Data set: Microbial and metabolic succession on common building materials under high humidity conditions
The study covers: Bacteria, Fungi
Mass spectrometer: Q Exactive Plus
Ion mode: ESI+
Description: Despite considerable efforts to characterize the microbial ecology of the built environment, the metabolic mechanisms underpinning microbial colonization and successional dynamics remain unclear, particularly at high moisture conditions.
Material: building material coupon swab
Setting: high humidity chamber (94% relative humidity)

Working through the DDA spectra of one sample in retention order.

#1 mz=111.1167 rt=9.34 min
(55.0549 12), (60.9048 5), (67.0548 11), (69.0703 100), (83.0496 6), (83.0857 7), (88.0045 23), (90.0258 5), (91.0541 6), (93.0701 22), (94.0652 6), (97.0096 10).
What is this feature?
The ion is C8H15+.

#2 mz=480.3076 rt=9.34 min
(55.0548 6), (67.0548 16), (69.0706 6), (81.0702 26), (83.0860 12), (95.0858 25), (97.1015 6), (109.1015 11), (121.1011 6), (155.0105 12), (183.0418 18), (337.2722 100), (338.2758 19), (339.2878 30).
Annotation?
Main product ions: 339.2878 C21H39O3+, 337.2722 C21H37O3+, 95.0858 C7H11+, 81.0702 C6H9+. Lipid: LPE 18:1 (C23H46NO7P, [M+H]+).

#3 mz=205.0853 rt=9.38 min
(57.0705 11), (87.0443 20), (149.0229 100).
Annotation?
Fragment formulas: 149.0229 C8H5O3+, 87.0443 C4H7O2+, 57.0705 C4H9+. The ion is C12H13O3+.

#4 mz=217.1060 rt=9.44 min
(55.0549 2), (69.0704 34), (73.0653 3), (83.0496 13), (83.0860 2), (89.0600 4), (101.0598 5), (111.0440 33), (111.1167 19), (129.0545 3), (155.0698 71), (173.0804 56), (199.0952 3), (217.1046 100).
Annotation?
No confident match or formula.

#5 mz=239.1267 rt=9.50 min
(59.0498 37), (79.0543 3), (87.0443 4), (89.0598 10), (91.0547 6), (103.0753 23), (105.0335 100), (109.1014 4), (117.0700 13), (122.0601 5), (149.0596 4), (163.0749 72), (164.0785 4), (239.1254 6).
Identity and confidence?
Ion C13H19O4+, likely [M+H]+ of C13H18O4; structure open.
Ranked candidates for C13H18O4 [M+H]+: 2-[2-(2-methoxyethoxy)ethoxy]-1-phenylethanone, COCCOCCOCC(=O)c1ccccc1, p=14% | 1-(2-hydroxypropoxy)propan-2-yl benzoate, CC(O)COCC(C)OC(=O)c1ccccc1, p=9% | not listed, p=77%

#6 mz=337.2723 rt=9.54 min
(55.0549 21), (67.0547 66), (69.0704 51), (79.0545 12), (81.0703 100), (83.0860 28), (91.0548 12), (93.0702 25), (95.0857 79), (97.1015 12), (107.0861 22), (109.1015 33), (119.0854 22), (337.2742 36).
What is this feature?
The ion is C21H37O3+.

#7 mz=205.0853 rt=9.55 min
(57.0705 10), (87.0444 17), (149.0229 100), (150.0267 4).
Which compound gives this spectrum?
The ion is C12H13O3+.

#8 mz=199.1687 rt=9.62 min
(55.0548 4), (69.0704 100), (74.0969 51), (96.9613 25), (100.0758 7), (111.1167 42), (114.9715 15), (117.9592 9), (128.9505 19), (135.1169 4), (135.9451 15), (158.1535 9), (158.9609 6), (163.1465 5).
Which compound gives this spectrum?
Ion C12H23O2+, likely [M+H]+ of C12H22O2; structure open.

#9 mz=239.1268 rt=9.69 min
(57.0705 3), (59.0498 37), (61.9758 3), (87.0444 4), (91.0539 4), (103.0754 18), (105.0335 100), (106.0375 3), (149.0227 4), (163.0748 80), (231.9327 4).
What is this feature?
Ion C13H19O4+, likely [M+H]+ of C13H18O4; structure open.
Ranked candidates for C13H18O4 [M+H]+: 2-[2-(2-methoxyethoxy)ethoxy]-1-phenylethanone, COCCOCCOCC(=O)c1ccccc1, p=14% | 1-(2-hydroxypropoxy)propan-2-yl benzoate, CC(O)COCC(C)OC(=O)c1ccccc1, p=9% | not listed, p=77%

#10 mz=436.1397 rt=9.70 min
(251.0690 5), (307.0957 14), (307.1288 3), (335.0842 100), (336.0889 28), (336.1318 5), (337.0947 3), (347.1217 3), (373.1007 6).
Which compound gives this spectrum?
Unknown.

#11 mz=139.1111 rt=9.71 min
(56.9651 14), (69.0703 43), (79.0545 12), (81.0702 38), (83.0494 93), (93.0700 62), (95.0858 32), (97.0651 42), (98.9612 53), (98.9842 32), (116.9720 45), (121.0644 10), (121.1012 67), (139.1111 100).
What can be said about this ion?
Fragments: 121.1012 C9H13+, 93.0700 C7H9+, 83.0494 C5H7O+, 69.0703 C5H9+. The ion is C9H15O+.
Ranked candidates for C9H14O [M+H]+: 2,4-Nonadienal, CCCCC=CC=CC=O, p=15% | Isophorone, CC1=CC(=O)CC(C)(C)C1, p=10% | CC(C)C1C=CC(=O)CC1, p=4% | not listed, p=71%

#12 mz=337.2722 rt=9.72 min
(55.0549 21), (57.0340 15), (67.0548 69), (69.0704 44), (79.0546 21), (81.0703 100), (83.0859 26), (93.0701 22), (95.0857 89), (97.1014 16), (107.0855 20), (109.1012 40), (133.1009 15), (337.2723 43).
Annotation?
Peaks explained: 95.0857 C7H11+, 81.0703 C6H9+, 69.0704 C5H9+, 67.0548 C5H7+. The ion is C21H37O3+.
